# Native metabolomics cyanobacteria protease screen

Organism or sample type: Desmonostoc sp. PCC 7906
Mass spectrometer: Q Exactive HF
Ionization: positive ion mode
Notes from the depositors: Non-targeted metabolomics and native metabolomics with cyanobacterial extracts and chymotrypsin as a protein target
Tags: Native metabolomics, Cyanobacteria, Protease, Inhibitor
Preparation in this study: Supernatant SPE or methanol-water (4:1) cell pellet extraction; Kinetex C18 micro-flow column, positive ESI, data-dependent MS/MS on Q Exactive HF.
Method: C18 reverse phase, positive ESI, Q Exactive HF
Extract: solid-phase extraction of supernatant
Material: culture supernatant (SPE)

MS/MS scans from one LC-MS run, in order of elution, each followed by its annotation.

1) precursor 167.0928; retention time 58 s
167.093 (100, precursor), 139.098 (74, C6H11N4+), 122.071 (60, C6H8N3+), 81.045 (44, C4H5N2+)
What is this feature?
The ion is C7H11N4O+.

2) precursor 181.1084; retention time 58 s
181.108 (100, precursor), 170.057 (2), 167.055 (3), 164.081 (3), 163.098 (4, C8H11N4+), 158.017 (4), 139.098 (24, C6H11N4+), 135.117 (3), 122.071 (35, C6H8N3+), 110.071 (3, C5H8N3+), 107.086 (2), 81.045 (30, C4H5N2+)
Which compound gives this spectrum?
The ion is C8H13N4O+.

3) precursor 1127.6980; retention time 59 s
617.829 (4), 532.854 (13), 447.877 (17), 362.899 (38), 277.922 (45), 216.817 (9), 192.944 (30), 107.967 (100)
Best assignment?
Unknown.

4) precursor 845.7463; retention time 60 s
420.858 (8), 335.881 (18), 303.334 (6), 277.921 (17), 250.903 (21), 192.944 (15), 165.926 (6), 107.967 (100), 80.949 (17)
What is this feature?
Not annotated.

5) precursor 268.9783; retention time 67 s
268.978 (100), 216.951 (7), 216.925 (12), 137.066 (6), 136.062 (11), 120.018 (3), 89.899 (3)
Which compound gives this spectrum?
No annotation.
